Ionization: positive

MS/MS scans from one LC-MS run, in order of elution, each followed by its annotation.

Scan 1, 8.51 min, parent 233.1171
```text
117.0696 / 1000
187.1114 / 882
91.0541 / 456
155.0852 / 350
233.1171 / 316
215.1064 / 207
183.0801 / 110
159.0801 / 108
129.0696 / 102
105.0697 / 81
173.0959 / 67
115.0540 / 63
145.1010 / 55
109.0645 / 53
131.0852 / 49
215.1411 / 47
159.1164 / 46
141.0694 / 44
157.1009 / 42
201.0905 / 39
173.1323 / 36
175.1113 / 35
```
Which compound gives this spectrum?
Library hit: Dihydrokavain; C14H16O3; [M+H]+; COC1=CC(=O)OC(CCc2ccccc2)C1. Compound class: Phenylpropanoids and polyketides / Kavalactones.
Peaks: 233.1171 precursor; 215.1064 C14H15O2+ (loss of H2O); 201.0905 C13H13O2+ (loss of CH4O); 187.1114 C13H15O+ (loss of CH2O2); 183.0801 C13H11O+ (loss of CH6O2); 173.0959 C12H13O+ (loss of C2H4O2); 159.0801 C11H11O+ (loss of C3H6O2); 157.1009 C12H13+ (loss of C2H4O3); 155.0852 C12H11+ (loss of C2H6O3); 141.0694 C11H9+ (loss of C3H8O3); 131.0852 C10H11+; 129.0696 C10H9+; 117.0696 C9H9+; 115.0540 C9H7+; 109.0645 C7H9O+; 105.0697 C8H9+ (piece *CCc1ccccc1); 91.0541 C7H7+ benzyl/tropylium

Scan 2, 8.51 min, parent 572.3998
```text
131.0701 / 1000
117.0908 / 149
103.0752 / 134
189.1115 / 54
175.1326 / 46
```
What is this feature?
C27H58NO11+; most likely C27H54O11 as [M+NH4]+. No structure assigned. Class: Organooxygen compounds. (p = 0.99).
Peaks: 189.1115 C9H17O4+; 175.1326 C9H19O3+; 131.0701 C6H11O3+; 117.0908 C6H13O2+; 103.0752 C5H11O2+
Chance of each structure for C27H54O11 [M+NH4]+: 0.21 CC(O)COC(C)COC(C)COC(C)COC(C)COC(C)COC(C)COC(C)COC(C)C(=O)O (in silico); 0.06 CC(O)COC(C)COC(C)COC(C)C(=O)OC(C)COC(C)COC(C)COC(C)COC(C)CO; 0.04 CC(O)COC(C)COC(C)COC(C)COC(C)COC(C)COC(C)COC(C)COCCC(=O)O; 0.69 something else

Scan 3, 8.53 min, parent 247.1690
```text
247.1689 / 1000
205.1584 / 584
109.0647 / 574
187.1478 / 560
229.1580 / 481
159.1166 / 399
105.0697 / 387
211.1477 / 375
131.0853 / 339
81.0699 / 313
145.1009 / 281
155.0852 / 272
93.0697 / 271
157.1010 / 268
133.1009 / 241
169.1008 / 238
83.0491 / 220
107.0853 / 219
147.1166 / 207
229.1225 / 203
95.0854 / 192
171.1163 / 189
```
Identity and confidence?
The ion is C16H23O2+. (p = 1.00).
Peaks: 247.1689 precursor; 229.1580 C16H21O+ (loss of H2O); 211.1477 C16H19+ (loss of 2 H2O); 205.1584 C14H21O+ (loss of C2H2O); 187.1478 C14H19+ (loss of C2H4O2); 171.1163 C13H15+ (loss of C3H8O2); 169.1008 C13H13+ (loss of C3H10O2); 159.1166 C12H15+ (loss of C4H8O2); 157.1010 C12H13+ (loss of C4H10O2); 147.1166 C11H15+; 131.0853 C10H11+; 109.0647 C7H9O+; 107.0853 C8H11+; 105.0697 C8H9+; 95.0854 C7H11+; 93.0697 C7H9+; 83.0491 C5H7O+; 81.0699 C6H9+

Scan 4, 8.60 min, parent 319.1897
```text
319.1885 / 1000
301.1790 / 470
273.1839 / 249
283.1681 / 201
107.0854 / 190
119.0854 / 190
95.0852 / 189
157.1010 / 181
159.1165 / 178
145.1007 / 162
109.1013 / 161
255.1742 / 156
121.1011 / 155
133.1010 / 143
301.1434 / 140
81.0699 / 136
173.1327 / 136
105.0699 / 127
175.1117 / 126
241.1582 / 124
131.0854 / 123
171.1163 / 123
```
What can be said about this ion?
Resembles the [M+H]+ spectrum of 3,8,12,16-tetramethyl-7,18-dioxatricyclo[13.3.0.06,8]octadeca-2,11,15-trien-17-one (CC1=CCCC2(C)OC2CCC(C)=CC2OC(=O)C(C)=C2CC1, m/z 317.2111); the precursor differs by +O -CH2. Formula C19H26O4, [M+H]+. The link is tentative.
Peaks: 319.1885 precursor; 301.1790 C19H25O3+ (loss of H2O); 283.1681 C19H23O2+ (loss of 2 H2O); 273.1839 C18H25O2+ (loss of CH2O2); 255.1742 C18H23O+ (loss of CH2O2 + H2O); 241.1582 C17H21O+ (loss of C2H6O3); 175.1117 C12H15O+; 173.1327 C13H17+; 171.1163 C13H15+; 159.1165 C12H15+; 157.1010 C12H13+; 131.0854 C10H11+; 119.0854 C9H11+; 109.1013 C8H13+; 107.0854 C8H11+; 105.0699 C8H9+; 95.0852 C7H11+; 81.0699 C6H9+

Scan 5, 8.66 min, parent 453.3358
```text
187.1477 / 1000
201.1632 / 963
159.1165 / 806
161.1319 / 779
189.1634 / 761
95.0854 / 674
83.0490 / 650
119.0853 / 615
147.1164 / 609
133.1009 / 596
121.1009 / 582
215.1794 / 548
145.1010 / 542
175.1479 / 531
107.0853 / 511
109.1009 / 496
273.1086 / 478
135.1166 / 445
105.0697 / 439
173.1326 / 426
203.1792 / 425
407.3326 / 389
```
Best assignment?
The ion is C30H45O3+. (p = 1.00).
Peaks: 215.1794 C16H23+; 203.1792 C15H23+; 201.1632 C15H21+; 189.1634 C14H21+; 187.1477 C14H19+; 175.1479 C13H19+; 173.1326 C13H17+; 161.1319 C12H17+; 159.1165 C12H15+; 147.1164 C11H15+; 135.1166 C10H15+; 119.0853 C9H11+; 109.1009 C8H13+; 107.0853 C8H11+; 105.0697 C8H9+; 95.0854 C7H11+; 83.0490 C5H7O+

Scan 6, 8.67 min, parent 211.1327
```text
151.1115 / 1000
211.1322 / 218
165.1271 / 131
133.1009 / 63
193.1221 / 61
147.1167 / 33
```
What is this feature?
C12H19O3+; most likely C12H18O3 as [M+H]+. No structure assigned. (p = 0.92).
Peaks: 211.1322 precursor; 193.1221 C12H17O2+ (loss of H2O); 165.1271 C11H17O+ (loss of CH2O2); 151.1115 C10H15O+ (loss of C2H4O2)
Chance of each structure for C12H18O3 [M+H]+: 0.21 Jasmonic acid, CCC=CCC1C(=O)CCC1CC(=O)O; 0.09 CCCc1oc(CCC(=O)O)c(C)c1C (in silico); 0.70 something else

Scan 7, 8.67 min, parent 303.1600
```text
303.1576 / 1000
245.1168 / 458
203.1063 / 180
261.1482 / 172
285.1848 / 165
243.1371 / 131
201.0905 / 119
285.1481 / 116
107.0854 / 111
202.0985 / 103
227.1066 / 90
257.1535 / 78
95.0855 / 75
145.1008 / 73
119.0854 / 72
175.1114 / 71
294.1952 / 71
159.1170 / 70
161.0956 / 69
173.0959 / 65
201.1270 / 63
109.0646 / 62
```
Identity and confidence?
The ion is C18H23O4+. (p = 1.00).
Peaks: 303.1576 precursor; 285.1481 C18H21O3+ (loss of H2O); 261.1482 C16H21O3+ (loss of C2H2O); 257.1535 C17H21O2+ (loss of CH2O2); 245.1168 C15H17O3+ (loss of C3H6O); 243.1371 C16H19O2+ (loss of C2H4O2); 227.1066 C15H15O2+ (loss of C3H8O2); 203.1063 C13H15O2+; 202.0985 C13H14O2+•; 201.1270 C14H17O+; 201.0905 C13H13O2+; 175.1114 C12H15O+; 173.0959 C12H13O+; 161.0956 C11H13O+; 159.1170 C12H15+; 119.0854 C9H11+; 109.0646 C7H9O+; 107.0854 C8H11+; 95.0855 C7H11+

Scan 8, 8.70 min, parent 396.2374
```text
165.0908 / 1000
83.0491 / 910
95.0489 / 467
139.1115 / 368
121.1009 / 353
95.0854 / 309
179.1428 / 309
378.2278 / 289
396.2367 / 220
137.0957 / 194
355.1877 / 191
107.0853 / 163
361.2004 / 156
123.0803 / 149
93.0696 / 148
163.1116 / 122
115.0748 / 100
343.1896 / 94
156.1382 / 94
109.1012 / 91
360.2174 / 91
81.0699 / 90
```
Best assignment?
The ion is C21H34NO6+. (p = 1.00).
Peaks: 396.2367 precursor; 378.2278 C21H32NO5+ (loss of H2O); 361.2004 C21H29O5+ (loss of H2O + NH3); 360.2174 C21H30NO4+ (loss of 2 H2O); 343.1896 C21H27O4+ (loss of 2 H2O + NH3); 179.1428 C12H19O+; 165.0908 C10H13O2+; 163.1116 C11H15O+; 156.1382 C9H18NO+; 139.1115 C9H15O+; 137.0957 C9H13O+; 123.0803 C8H11O+; 115.0748 C6H11O2+; 109.1012 C8H13+; 107.0853 C8H11+; 95.0854 C7H11+; 95.0489 C6H7O+; 93.0696 C7H9+; 83.0491 C5H7O+; 81.0699 C6H9+

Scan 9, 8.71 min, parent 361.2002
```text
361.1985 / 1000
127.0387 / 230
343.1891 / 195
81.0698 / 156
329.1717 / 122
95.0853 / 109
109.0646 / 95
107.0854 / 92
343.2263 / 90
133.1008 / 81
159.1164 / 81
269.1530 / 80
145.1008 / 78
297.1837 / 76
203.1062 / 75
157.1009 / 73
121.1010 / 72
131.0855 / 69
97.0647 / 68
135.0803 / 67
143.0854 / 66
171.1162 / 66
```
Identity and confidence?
Formula only (level 4): ion C21H29O5+; adduct uncertain. May be an in-source fragment of 8.
Peaks: 361.1985 precursor; 343.1891 C21H27O4+ (loss of H2O); 297.1837 C20H25O2+ (loss of CH2O2 + H2O); 269.1530 C18H21O2+ (loss of C3H8O3); 203.1062 C13H15O2+; 171.1162 C13H15+; 159.1164 C12H15+; 157.1009 C12H13+; 143.0854 C11H11+; 135.0803 C9H11O+; 131.0855 C10H11+; 127.0387 C6H7O3+; 109.0646 C7H9O+; 107.0854 C8H11+; 97.0647 C6H9O+; 95.0853 C7H11+; 81.0698 C6H9+

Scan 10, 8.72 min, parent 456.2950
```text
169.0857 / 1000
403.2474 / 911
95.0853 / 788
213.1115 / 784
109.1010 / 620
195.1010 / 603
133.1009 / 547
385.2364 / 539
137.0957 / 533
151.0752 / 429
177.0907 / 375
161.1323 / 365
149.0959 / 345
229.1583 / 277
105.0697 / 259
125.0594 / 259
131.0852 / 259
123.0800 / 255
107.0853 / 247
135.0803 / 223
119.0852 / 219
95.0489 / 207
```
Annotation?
The ion is C24H42NO7+. (p = 1.00).
Peaks: 403.2474 C24H35O5+ (loss of 2 H2O + NH3); 385.2364 C24H33O4+ (loss of H9NO3); 229.1583 C16H21O+; 213.1115 C11H17O4+; 195.1010 C11H15O3+; 177.0907 C11H13O2+; 169.0857 C9H13O3+; 161.1323 C12H17+; 151.0752 C9H11O2+; 149.0959 C10H13O+; 137.0957 C9H13O+; 135.0803 C9H11O+; 131.0852 C10H11+; 125.0594 C7H9O2+; 123.0800 C8H11O+; 119.0852 C9H11+; 109.1010 C8H13+; 107.0853 C8H11+; 105.0697 C8H9+; 95.0853 C7H11+; 95.0489 C6H7O+

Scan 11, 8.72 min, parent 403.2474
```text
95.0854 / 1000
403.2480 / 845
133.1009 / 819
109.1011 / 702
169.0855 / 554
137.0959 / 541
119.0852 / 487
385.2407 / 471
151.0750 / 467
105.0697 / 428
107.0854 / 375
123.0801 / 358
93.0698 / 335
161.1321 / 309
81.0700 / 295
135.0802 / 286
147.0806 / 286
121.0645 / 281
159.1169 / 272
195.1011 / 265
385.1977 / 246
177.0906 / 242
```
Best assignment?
The ion is C24H35O5+. (p = 1.00).
Peaks: 403.2480 precursor; 195.1011 C11H15O3+; 177.0906 C11H13O2+; 169.0855 C9H13O3+; 161.1321 C12H17+; 159.1169 C12H15+; 151.0750 C9H11O2+; 147.0806 C10H11O+; 137.0959 C9H13O+; 135.0802 C9H11O+; 123.0801 C8H11O+; 121.0645 C8H9O+; 119.0852 C9H11+; 109.1011 C8H13+; 107.0854 C8H11+; 105.0697 C8H9+; 95.0854 C7H11+; 93.0698 C7H9+; 81.0700 C6H9+

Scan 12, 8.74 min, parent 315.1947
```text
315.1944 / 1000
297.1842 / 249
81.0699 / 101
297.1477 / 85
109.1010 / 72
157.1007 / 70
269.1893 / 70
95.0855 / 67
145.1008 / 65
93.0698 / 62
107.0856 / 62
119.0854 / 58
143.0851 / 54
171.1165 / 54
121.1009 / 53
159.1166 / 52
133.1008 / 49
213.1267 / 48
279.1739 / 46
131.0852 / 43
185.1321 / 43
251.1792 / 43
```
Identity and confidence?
The ion is C20H27O3+. (p = 1.00).
Peaks: 315.1944 precursor; 297.1842 C20H25O2+ (loss of H2O); 279.1739 C20H23O+ (loss of 2 H2O); 269.1893 C19H25O+ (loss of CH2O2); 251.1792 C19H23+ (loss of CH2O2 + H2O); 213.1267 C15H17O+; 185.1321 C14H17+; 171.1165 C13H15+; 159.1166 C12H15+; 157.1007 C12H13+; 143.0851 C11H11+; 131.0852 C10H11+; 119.0854 C9H11+; 109.1010 C8H13+; 107.0856 C8H11+; 95.0855 C7H11+; 93.0698 C7H9+; 81.0699 C6H9+

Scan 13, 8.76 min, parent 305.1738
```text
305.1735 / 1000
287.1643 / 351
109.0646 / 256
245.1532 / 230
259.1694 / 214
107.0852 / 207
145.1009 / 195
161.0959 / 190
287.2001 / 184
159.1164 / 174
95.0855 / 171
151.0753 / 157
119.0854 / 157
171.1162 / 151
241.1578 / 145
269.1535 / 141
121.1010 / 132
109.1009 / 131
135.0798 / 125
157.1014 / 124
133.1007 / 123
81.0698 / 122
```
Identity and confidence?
The ion is C18H25O4+. (p = 1.00).
Peaks: 305.1735 precursor; 287.1643 C18H23O3+ (loss of H2O); 269.1535 C18H21O2+ (loss of 2 H2O); 259.1694 C17H23O2+ (loss of CH2O2); 245.1532 C16H21O2+ (loss of C2H4O2); 241.1578 C17H21O+ (loss of CH2O2 + H2O); 171.1162 C13H15+; 161.0959 C11H13O+; 159.1164 C12H15+; 157.1014 C12H13+; 151.0753 C9H11O2+; 135.0798 C9H11O+; 119.0854 C9H11+; 109.1009 C8H13+; 109.0646 C7H9O+; 107.0852 C8H11+; 95.0855 C7H11+; 81.0698 C6H9+

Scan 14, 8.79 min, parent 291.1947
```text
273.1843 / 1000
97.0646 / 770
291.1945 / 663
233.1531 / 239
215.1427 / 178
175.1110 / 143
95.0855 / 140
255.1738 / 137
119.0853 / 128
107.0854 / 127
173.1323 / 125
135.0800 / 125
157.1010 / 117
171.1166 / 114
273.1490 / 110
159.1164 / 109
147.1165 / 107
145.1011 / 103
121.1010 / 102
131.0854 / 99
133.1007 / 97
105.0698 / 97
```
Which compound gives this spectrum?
The ion is C18H27O3+. (p = 1.00).
Peaks: 291.1945 precursor; 273.1843 C18H25O2+ (loss of H2O); 255.1738 C18H23O+ (loss of 2 H2O); 233.1531 C15H21O2+ (loss of C3H6O); 215.1427 C15H19O+ (loss of C3H8O2); 175.1110 C12H15O+; 173.1323 C13H17+; 171.1166 C13H15+; 159.1164 C12H15+; 157.1010 C12H13+; 147.1165 C11H15+; 135.0800 C9H11O+; 131.0854 C10H11+; 119.0853 C9H11+; 107.0854 C8H11+; 105.0698 C8H9+; 97.0646 C6H9O+; 95.0855 C7H11+

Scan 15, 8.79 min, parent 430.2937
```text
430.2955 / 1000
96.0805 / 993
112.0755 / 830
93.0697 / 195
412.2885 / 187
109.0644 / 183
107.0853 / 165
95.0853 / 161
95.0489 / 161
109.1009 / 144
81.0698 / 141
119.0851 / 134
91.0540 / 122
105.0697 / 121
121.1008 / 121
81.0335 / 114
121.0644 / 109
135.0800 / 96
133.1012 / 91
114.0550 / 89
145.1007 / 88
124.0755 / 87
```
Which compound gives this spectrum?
The ion is C26H40NO4+. (p = 1.00).
Peaks: 430.2955 precursor; 135.0800 C9H11O+; 124.0755 C7H10NO+; 121.0644 C8H9O+; 119.0851 C9H11+; 114.0550 C5H8NO2+; 112.0755 C6H10NO+; 109.1009 C8H13+; 109.0644 C7H9O+; 107.0853 C8H11+; 105.0697 C8H9+; 96.0805 C6H10N+; 95.0853 C7H11+; 95.0489 C6H7O+; 93.0697 C7H9+; 91.0540 C7H7+; 81.0698 C6H9+; 81.0335 C5H5O+

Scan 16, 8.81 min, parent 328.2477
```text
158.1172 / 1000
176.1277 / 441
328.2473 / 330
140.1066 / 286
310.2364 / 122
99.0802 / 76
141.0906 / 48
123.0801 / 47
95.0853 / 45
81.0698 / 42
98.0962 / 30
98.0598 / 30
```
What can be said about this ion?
C18H33NO4, [M+H]+: C1CCCCCC(C)OC(=O)CC(O)C(CC(C)C)NC(=O)C1 or an isomer (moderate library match).
Peaks: 328.2473 precursor; 310.2364 C18H32NO3+ (loss of H2O); 176.1277 C8H18NO3+; 158.1172 C8H16NO2+; 140.1066 C8H14NO+; 123.0801 C8H11O+

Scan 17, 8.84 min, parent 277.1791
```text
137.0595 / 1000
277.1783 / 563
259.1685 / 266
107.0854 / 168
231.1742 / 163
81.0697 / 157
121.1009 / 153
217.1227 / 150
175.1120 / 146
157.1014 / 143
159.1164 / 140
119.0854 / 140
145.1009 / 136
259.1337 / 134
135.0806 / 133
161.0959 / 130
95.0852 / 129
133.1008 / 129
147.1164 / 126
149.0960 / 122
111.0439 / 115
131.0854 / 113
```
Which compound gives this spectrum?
The ion is C17H25O3+. (p = 1.00).
Peaks: 277.1783 precursor; 259.1685 C17H23O2+ (loss of H2O); 231.1742 C16H23O+ (loss of CH2O2); 217.1227 C14H17O2+ (loss of C3H8O); 175.1120 C12H15O+; 161.0959 C11H13O+; 159.1164 C12H15+; 157.1014 C12H13+; 149.0960 C10H13O+; 147.1164 C11H15+; 137.0595 C8H9O2+; 135.0806 C9H11O+; 131.0854 C10H11+; 119.0854 C9H11+; 111.0439 C6H7O2+; 107.0854 C8H11+; 95.0852 C7H11+; 81.0697 C6H9+

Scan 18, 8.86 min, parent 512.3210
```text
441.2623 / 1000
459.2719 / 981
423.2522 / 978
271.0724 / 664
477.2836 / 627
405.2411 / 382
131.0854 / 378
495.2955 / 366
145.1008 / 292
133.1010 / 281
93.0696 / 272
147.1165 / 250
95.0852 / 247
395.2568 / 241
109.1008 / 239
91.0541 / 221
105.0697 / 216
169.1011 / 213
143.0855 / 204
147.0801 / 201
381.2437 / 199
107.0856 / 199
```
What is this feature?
C27H46NO8+; most likely C27H42O8 as [M+NH4]+. No structure assigned. (p = 0.98).
Peaks: 495.2955 C27H43O8+ (loss of NH3); 477.2836 C27H41O7+ (loss of H2O + NH3); 441.2623 C27H37O5+ (loss of H9NO3); 423.2522 C27H35O4+ (loss of H11NO4); 395.2568 C26H35O3+; 169.1011 C13H13+; 147.1165 C11H15+; 147.0801 C10H11O+; 143.0855 C11H11+; 131.0854 C10H11+; 109.1008 C8H13+; 107.0856 C8H11+; 105.0697 C8H9+; 95.0852 C7H11+; 93.0696 C7H9+; 91.0541 C7H7+

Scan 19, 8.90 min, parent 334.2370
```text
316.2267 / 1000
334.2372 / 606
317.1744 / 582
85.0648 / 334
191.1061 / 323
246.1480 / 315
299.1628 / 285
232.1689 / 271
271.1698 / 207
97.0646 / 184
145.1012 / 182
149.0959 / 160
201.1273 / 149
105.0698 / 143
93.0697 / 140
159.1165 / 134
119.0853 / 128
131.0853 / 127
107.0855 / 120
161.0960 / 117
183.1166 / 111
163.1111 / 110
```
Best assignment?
The ion is C20H32NO3+. (p = 1.00).
Peaks: 334.2372 precursor; 316.2267 C20H30NO2+ (loss of H2O); 271.1698 C18H23O2+ (loss of C2H9NO); 246.1480 C15H20NO2+ (loss of C5H12O); 232.1689 C15H22NO+; 201.1273 C14H17O+; 191.1061 C12H15O2+; 183.1166 C14H15+; 163.1111 C11H15O+; 161.0960 C11H13O+; 159.1165 C12H15+; 149.0959 C10H13O+; 131.0853 C10H11+; 119.0853 C9H11+; 107.0855 C8H11+; 105.0698 C8H9+; 97.0646 C6H9O+; 93.0697 C7H9+; 85.0648 C5H9O+

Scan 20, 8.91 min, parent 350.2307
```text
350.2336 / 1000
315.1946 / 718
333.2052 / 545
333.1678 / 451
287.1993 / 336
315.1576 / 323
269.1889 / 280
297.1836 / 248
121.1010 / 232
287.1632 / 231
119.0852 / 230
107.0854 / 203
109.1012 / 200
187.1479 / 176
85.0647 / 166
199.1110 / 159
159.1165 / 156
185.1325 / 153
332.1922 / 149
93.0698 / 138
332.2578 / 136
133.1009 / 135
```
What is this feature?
C20H32NO4+; most likely C20H28O4 as [M+NH4]+. No structure assigned. (p = 0.95).
Peaks: 350.2336 precursor; 333.2052 C20H29O4+ (loss of NH3); 315.1946 C20H27O3+ (loss of H2O + NH3); 297.1836 C20H25O2+ (loss of 2 H2O + NH3); 287.1993 C19H27O2+ (loss of CH5NO2); 287.1632 C18H23O3+ (loss of C2H9NO); 269.1889 C19H25O+ (loss of CH7NO3); 187.1479 C14H19+; 185.1325 C14H17+; 159.1165 C12H15+; 119.0852 C9H11+; 109.1012 C8H13+; 107.0854 C8H11+; 93.0698 C7H9+; 85.0647 C5H9O+

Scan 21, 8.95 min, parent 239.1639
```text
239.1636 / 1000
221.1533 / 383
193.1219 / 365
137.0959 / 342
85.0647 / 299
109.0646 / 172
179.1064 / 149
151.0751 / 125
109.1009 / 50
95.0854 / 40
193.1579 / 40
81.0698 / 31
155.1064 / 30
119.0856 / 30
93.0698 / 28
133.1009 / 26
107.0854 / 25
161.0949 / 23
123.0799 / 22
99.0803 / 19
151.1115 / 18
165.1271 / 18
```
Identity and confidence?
C14H23O3+; most likely C14H22O3 as [M+H]+. No structure assigned. (p = 0.98).
Peaks: 239.1636 precursor; 221.1533 C14H21O2+ (loss of H2O); 193.1579 C13H21O+ (loss of CH2O2); 193.1219 C12H17O2+ (loss of C2H6O); 179.1064 C11H15O2+ (loss of C3H8O); 165.1271 C11H17O+ (loss of C3H6O2); 161.0949 C11H13O+ (loss of C3H10O2); 155.1064 C9H15O2+ (loss of C5H8O); 151.1115 C10H15O+ (loss of C4H8O2); 151.0751 C9H11O2+ (loss of C5H12O); 137.0959 C9H13O+; 123.0799 C8H11O+; 119.0856 C9H11+; 109.1009 C8H13+; 109.0646 C7H9O+; 107.0854 C8H11+; 99.0803 C6H11O+; 95.0854 C7H11+; 93.0698 C7H9+; 85.0647 C5H9O+; 81.0698 C6H9+

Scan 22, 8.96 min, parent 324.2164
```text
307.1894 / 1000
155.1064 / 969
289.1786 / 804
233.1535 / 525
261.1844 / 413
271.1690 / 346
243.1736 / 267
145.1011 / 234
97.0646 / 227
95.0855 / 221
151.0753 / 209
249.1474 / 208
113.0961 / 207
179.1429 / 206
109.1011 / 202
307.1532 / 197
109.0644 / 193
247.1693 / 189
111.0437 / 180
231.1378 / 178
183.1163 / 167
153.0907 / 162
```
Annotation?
C18H30NO4+; most likely C18H26O4 as [M+NH4]+. No structure assigned. (p = 0.97).
Peaks: 307.1894 C18H27O4+ (loss of NH3); 289.1786 C18H25O3+ (loss of H2O + NH3); 271.1690 C18H23O2+ (loss of 2 H2O + NH3); 261.1844 C17H25O2+ (loss of CH5NO2); 249.1474 C15H21O3+ (loss of C3H9NO); 247.1693 C16H23O2+ (loss of C2H7NO2); 243.1736 C17H23O+ (loss of CH7NO3); 233.1535 C15H21O2+ (loss of C3H9NO2); 231.1378 C15H19O2+ (loss of C3H11NO2); 179.1429 C12H19O+; 155.1064 C9H15O2+; 153.0907 C9H13O2+; 151.0753 C9H11O2+; 113.0961 C7H13O+; 111.0437 C6H7O2+; 109.1011 C8H13+; 109.0644 C7H9O+; 97.0646 C6H9O+; 95.0855 C7H11+

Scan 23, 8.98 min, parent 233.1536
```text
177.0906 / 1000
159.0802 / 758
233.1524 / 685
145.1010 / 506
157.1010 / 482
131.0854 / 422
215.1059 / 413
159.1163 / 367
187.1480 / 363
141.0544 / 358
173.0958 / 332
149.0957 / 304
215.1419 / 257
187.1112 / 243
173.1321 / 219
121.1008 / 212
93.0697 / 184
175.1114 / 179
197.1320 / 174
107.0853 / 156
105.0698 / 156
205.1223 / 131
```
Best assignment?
The ion is C15H21O2+. (p = 1.00) Co-elutes with 22, which gives this ion as a fragment: possibly formed in the source.
Peaks: 233.1524 precursor; 215.1419 C15H19O+ (loss of H2O); 205.1223 C13H17O2+ (loss of C2H4); 197.1320 C15H17+ (loss of 2 H2O); 187.1480 C14H19+ (loss of CH2O2); 187.1112 C13H15O+ (loss of C2H6O); 177.0906 C11H13O2+ (loss of C4H8); 175.1114 C12H15O+ (loss of C3H6O); 173.1321 C13H17+ (loss of C2H4O2); 173.0958 C12H13O+ (loss of C3H8O); 159.1163 C12H15+ (loss of C3H6O2); 159.0802 C11H11O+ (loss of C4H10O); 157.1010 C12H13+ (loss of C3H8O2); 149.0957 C10H13O+ (loss of C5H8O); 131.0854 C10H11+; 107.0853 C8H11+; 105.0698 C8H9+; 93.0697 C7H9+

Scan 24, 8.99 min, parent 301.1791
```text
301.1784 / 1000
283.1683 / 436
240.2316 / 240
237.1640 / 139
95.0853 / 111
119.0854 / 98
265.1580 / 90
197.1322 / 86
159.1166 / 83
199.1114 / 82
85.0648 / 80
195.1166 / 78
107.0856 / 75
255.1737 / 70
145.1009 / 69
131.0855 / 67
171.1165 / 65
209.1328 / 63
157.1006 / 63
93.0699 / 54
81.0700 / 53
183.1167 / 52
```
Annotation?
The ion is C19H25O3+. (p = 1.00).
Peaks: 301.1784 precursor; 283.1683 C19H23O2+ (loss of H2O); 265.1580 C19H21O+ (loss of 2 H2O); 255.1737 C18H23O+ (loss of CH2O2); 237.1640 C18H21+ (loss of CH2O2 + H2O); 209.1328 C16H17+ (loss of C3H8O3); 199.1114 C14H15O+; 197.1322 C15H17+; 195.1166 C15H15+; 183.1167 C14H15+; 171.1165 C13H15+; 159.1166 C12H15+; 157.1006 C12H13+; 131.0855 C10H11+; 119.0854 C9H11+; 107.0856 C8H11+; 95.0853 C7H11+; 93.0699 C7H9+; 85.0648 C5H9O+; 81.0700 C6H9+

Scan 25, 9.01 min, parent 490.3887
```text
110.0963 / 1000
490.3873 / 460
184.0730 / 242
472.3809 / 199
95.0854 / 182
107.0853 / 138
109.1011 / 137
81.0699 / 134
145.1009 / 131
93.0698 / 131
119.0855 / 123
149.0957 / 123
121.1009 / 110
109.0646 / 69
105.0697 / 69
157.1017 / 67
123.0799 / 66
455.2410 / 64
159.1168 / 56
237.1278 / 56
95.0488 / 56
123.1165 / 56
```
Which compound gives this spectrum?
Tentative composition C30H52NO4+. (p = 0.88).
Peaks: 490.3873 precursor; 237.1278 C17H17O+; 184.0730 C9H12O4+•; 159.1168 C12H15+; 157.1017 C12H13+; 149.0957 C10H13O+; 123.1165 C9H15+; 123.0799 C8H11O+; 119.0855 C9H11+; 110.0963 C7H12N+; 109.1011 C8H13+; 109.0646 C7H9O+; 107.0853 C8H11+; 105.0697 C8H9+; 95.0854 C7H11+; 95.0488 C6H7O+; 93.0698 C7H9+; 81.0699 C6H9+
